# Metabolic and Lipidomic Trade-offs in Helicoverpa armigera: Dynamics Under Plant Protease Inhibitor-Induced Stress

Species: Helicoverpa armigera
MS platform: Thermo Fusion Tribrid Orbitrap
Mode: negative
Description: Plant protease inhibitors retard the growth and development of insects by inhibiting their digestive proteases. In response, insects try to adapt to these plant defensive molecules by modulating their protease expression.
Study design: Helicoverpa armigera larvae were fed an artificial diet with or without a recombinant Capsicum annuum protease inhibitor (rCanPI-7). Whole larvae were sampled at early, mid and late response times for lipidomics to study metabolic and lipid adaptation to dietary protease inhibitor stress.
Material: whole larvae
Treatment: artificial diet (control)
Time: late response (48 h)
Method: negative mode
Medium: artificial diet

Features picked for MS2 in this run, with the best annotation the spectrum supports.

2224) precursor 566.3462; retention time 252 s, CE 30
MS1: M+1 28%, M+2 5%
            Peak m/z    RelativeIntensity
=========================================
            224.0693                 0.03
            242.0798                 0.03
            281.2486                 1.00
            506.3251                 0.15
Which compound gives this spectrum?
Likely formula C26H52NO7P ([M+HCOO]-, ion C27H53NO9P-). Confidence 0.99.
Peak assignments: 281.2486 C18H33O2- | 506.3251 C25H49NO7P- loss of C2H4O2

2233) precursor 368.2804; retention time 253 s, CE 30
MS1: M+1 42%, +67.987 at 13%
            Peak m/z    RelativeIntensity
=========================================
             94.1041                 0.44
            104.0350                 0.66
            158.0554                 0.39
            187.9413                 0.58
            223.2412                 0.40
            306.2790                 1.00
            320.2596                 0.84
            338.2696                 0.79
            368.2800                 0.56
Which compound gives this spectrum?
Likely formula C21H39NO4 ([M-H]-, ion C21H38NO4-). Confidence 0.92.
Peak assignments: 104.0350 C3H6NO3- | 306.2790 C20H36NO- loss of CH2O3 | 320.2596 C20H34NO2- loss of CH4O2 | 338.2696 C20H36NO3- loss of CH2O | 368.2800 precursor

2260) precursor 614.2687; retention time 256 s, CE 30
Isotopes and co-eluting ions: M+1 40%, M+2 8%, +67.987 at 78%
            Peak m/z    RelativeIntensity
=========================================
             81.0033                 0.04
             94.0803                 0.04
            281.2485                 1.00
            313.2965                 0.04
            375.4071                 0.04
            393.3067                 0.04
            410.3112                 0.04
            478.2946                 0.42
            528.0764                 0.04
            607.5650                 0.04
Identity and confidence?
No annotation.

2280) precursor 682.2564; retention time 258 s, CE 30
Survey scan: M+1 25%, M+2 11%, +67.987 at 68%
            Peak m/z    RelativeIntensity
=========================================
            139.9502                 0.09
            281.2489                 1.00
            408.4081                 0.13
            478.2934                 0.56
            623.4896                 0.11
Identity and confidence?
Not annotated.

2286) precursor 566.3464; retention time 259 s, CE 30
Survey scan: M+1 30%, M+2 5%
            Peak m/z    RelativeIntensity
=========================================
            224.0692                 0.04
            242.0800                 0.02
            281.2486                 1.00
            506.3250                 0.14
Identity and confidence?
Likely formula C26H52NO7P ([M+HCOO]-, ion C27H53NO9P-). Class: Glycerophospholipids. Confidence 0.99.
Peak assignments: 281.2486 C18H33O2- | 506.3250 C25H49NO7P- loss of C2H4O2

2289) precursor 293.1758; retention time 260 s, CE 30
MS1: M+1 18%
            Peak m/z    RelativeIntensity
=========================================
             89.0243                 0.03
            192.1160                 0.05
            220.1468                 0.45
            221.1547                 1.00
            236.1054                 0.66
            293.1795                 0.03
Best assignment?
Formula only (level 4): ion C17H25O4-; adduct uncertain.
Peak assignments: 220.1468 C14H20O2-• | 221.1547 C14H21O2- loss of C3H4O2 | 236.1054 C13H16O4-•

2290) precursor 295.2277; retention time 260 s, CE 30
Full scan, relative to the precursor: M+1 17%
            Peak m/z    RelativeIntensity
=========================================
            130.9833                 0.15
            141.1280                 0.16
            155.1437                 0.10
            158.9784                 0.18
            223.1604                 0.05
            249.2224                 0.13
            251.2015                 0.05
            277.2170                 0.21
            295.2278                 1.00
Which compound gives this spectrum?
Composition C18H31O3-; not identified further. Class: Fatty Acyls. Confidence 0.96.
Peak assignments: 141.1280 C9H17O- | 155.1437 C10H19O- | 249.2224 C17H29O- loss of CH2O2 | 251.2015 C16H27O2- loss of C2H4O | 277.2170 C18H29O2- loss of H2O | 295.2278 precursor

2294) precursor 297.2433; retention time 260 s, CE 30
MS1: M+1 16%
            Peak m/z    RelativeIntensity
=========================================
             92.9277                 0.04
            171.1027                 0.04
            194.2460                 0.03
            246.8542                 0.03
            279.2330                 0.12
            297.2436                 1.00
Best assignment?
Composition C18H33O3-; not identified further. Confidence 1.00.
Peak assignments: 171.1027 C9H15O3- | 279.2330 C18H31O2- loss of H2O | 297.2436 precursor

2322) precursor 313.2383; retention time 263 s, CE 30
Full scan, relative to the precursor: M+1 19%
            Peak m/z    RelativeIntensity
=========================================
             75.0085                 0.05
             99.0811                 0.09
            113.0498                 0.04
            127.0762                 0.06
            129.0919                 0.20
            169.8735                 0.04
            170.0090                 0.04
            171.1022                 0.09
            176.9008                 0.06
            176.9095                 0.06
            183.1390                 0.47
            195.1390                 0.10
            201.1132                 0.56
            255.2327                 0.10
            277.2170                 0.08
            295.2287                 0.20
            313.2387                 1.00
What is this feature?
Composition C18H33O4-; not identified further. Confidence 1.00.
Peak assignments: 75.0085 C2H3O3- | 99.0811 C6H11O- | 127.0762 C7H11O2- | 129.0919 C7H13O2- | 171.1022 C9H15O3- | 183.1390 C11H19O2- | 195.1390 C12H19O2- | 201.1132 C10H17O4- | 255.2327 C16H31O2- loss of C2H2O2 | 277.2170 C18H29O2- loss of 2 H2O | 295.2287 C18H31O3- loss of H2O | 313.2387 precursor

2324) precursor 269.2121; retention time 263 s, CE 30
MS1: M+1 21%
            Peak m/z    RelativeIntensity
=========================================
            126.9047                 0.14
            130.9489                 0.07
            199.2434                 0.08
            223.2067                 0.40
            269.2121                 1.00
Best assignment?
Composition C16H29O3-; not identified further. Confidence 0.90.
Peak assignments: 223.2067 C15H27O- loss of CH2O2 | 269.2121 precursor

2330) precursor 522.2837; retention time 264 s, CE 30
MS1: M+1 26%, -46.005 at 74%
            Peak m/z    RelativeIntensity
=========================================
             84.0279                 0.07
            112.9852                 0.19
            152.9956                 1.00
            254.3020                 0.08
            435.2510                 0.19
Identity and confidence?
Composition C24H45NO9P-; not identified further. Confidence 0.99.
Peak assignments: 152.9956 C3H6O5P- | 435.2510 C21H40O7P- loss of C3H5NO2

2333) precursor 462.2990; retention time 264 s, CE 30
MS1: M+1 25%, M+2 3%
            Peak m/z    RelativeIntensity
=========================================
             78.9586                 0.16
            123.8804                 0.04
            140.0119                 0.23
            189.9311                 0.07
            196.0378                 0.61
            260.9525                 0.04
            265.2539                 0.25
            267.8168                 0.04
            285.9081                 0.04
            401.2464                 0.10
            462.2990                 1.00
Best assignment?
Composition C23H45NO6P-; not identified further. Class: Glycerophospholipids. Confidence 0.99.
Peak assignments: 78.9586 O3P- | 140.0119 C2H7NO4P- | 196.0378 C5H11NO5P- | 265.2539 C18H33O- | 401.2464 C21H38O5P- loss of C2H7NO | 462.2990 precursor

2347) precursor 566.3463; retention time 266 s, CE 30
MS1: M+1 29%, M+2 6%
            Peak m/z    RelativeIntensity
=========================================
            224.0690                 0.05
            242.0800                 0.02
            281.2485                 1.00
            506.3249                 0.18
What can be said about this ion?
Likely formula C26H52NO7P ([M+HCOO]-, ion C27H53NO9P-). Class: Glycerophospholipids. Confidence 0.99.
Peak assignments: 224.0690 C7H15NO5P- | 281.2485 C18H33O2- | 506.3249 C25H49NO7P- loss of C2H4O2

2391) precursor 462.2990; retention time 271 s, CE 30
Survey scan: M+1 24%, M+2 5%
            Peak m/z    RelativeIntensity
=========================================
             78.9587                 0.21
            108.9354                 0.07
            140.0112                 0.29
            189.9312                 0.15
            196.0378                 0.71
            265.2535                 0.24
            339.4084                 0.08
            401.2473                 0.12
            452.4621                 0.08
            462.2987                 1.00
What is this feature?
Composition C23H45NO6P-; not identified further. Confidence 0.99.
Peak assignments: 78.9587 O3P- | 140.0112 C2H7NO4P- | 196.0378 C5H11NO5P- | 265.2535 C18H33O- | 401.2473 C21H38O5P- loss of C2H7NO | 462.2987 precursor

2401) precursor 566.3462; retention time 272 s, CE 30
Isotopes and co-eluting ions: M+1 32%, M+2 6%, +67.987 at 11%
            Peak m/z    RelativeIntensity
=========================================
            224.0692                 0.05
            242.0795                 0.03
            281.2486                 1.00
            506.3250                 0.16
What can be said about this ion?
LPC 18:1, C26H52NO7P, [M+HCOO]-; lysophosphatidylcholine by its class-specific fragments.
Peak assignments: 224.0692 C7H15NO5P- | 281.2486 C18H33O2- | 506.3250 C25H49NO7P- loss of C2H4O2

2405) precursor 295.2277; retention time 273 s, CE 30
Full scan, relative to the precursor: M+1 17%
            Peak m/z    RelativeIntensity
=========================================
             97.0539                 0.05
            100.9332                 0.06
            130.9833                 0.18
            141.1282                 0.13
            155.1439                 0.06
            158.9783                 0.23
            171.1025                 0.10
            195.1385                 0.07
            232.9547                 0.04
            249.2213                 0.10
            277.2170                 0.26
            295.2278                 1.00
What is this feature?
Composition C18H31O3-; not identified further. Confidence 0.96.
Peak assignments: 141.1282 C9H17O- | 155.1439 C10H19O- | 171.1025 C9H15O3- | 195.1385 C12H19O2- | 249.2213 C17H29O- loss of CH2O2 | 277.2170 C18H29O2- loss of H2O | 295.2278 precursor

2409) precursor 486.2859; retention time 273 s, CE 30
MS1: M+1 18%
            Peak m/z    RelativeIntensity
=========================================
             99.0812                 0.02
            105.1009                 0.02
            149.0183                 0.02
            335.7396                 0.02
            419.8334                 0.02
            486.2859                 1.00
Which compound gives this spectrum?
No confident match or formula.

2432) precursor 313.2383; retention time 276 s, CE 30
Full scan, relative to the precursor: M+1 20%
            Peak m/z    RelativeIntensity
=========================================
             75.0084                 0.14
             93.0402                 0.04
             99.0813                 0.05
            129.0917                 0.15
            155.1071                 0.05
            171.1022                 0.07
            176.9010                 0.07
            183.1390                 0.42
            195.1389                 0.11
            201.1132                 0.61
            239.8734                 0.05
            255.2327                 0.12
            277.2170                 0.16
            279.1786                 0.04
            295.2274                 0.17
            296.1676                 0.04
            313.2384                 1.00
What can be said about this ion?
Likely formula C18H34O4 ([M-H]-, ion C18H33O4-). Confidence 0.96.
Peak assignments: 75.0084 C2H3O3- | 99.0813 C6H11O- | 129.0917 C7H13O2- | 155.1071 C9H15O2- | 171.1022 C9H15O3- | 183.1390 C11H19O2- | 195.1389 C12H19O2- | 201.1132 C10H17O4- | 255.2327 C16H31O2- loss of C2H2O2 | 277.2170 C18H29O2- loss of 2 H2O | 295.2274 C18H31O3- loss of H2O | 313.2384 precursor

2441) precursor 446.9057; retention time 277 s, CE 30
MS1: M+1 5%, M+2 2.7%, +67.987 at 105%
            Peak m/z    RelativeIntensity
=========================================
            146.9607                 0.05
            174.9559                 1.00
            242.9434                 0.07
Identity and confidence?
No annotation.

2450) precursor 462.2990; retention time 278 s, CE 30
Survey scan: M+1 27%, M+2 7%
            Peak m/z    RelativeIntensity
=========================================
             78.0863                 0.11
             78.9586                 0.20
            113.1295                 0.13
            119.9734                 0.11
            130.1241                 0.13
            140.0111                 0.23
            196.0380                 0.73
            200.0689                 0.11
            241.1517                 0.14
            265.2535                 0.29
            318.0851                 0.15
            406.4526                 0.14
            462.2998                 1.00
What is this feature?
Composition C23H45NO6P-; not identified further. Confidence 0.99.
Peak assignments: 78.9586 O3P- | 130.1241 C7H16NO- | 140.0111 C2H7NO4P- | 196.0380 C5H11NO5P- | 200.0689 C5H15NO5P- | 265.2535 C18H33O- | 462.2998 precursor

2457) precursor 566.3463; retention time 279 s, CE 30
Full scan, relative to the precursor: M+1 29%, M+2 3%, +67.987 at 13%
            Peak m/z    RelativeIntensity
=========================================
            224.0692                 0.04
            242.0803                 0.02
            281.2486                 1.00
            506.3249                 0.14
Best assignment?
LPC 18:1, C26H52NO7P, [M+HCOO]-; lysophosphatidylcholine by its class-specific fragments.
Peak assignments: 224.0692 C7H15NO5P- | 281.2486 C18H33O2- | 506.3249 C25H49NO7P- loss of C2H4O2

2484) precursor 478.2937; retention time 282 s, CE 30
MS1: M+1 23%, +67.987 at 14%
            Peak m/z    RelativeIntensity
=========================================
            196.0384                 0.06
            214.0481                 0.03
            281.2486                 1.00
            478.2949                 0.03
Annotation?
LPE 18:1, C23H46NO7P, [M-H]-; lysophosphatidylethanolamine by its class-specific fragments.
Peak assignments: 196.0384 C5H11NO5P- | 281.2486 C18H33O2- | 478.2949 precursor

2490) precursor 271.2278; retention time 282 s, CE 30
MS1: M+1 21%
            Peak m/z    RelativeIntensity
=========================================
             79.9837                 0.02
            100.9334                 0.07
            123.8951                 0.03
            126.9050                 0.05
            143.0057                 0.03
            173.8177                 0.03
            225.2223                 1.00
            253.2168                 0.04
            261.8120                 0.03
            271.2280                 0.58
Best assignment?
Composition C16H31O3-; not identified further. Confidence 1.00.
Peak assignments: 225.2223 C15H29O- loss of CH2O2 | 271.2280 precursor

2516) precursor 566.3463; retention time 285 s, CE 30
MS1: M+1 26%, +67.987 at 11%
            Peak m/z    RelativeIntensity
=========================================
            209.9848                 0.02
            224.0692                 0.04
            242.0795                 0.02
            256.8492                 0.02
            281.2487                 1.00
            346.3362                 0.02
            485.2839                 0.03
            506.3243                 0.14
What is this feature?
Level 3: LPC 18:1 | C26H52NO7P | [M+HCOO]-.
Peak assignments: 224.0692 C7H15NO5P- | 281.2487 C18H33O2- | 506.3243 C25H49NO7P- loss of C2H4O2

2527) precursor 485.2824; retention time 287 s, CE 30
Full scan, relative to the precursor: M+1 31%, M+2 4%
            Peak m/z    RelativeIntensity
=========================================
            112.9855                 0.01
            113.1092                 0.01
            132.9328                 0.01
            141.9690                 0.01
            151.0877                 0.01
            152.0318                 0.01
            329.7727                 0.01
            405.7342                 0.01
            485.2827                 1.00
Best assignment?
No annotation.

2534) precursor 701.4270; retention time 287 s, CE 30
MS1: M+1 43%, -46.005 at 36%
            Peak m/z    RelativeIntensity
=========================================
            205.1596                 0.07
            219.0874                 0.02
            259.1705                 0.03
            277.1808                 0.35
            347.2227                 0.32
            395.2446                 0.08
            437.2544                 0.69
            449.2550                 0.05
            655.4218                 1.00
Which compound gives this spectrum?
Composition C40H61O10-; not identified further. Confidence 0.98.
Peak assignments: 205.1596 C14H21O- | 277.1808 C17H25O3- | 347.2227 C21H31O4- | 395.2446 C22H35O6- | 437.2544 C24H37O7- | 449.2550 C25H37O7- | 655.4218 C39H59O8- loss of CH2O2

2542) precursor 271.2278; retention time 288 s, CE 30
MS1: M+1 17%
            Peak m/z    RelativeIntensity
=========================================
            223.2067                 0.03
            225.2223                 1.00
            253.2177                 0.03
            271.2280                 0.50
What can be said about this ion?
Composition C16H31O3-; not identified further. Confidence 1.00.
Peak assignments: 225.2223 C15H29O- loss of CH2O2 | 271.2280 precursor

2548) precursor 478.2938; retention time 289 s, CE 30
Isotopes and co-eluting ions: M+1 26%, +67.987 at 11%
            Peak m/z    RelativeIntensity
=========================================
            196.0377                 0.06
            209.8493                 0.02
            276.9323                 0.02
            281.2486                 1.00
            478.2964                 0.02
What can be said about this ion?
Level 3: LPE 18:1 | C23H46NO7P | [M-H]-.
Peak assignments: 196.0377 C5H11NO5P- | 281.2486 C18H33O2- | 478.2964 precursor

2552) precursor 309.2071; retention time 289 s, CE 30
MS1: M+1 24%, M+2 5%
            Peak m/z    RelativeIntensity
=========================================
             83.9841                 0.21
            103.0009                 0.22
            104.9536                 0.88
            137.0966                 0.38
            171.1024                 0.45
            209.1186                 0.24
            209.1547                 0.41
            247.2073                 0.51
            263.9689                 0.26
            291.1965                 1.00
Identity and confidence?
Composition C18H29O4-; not identified further. Confidence 0.96.
Peak assignments: 137.0966 C9H13O- | 171.1024 C9H15O3- | 209.1186 C12H17O3- | 209.1547 C13H21O2- | 247.2073 C17H27O- loss of CH2O3 | 291.1965 C18H27O3- loss of H2O
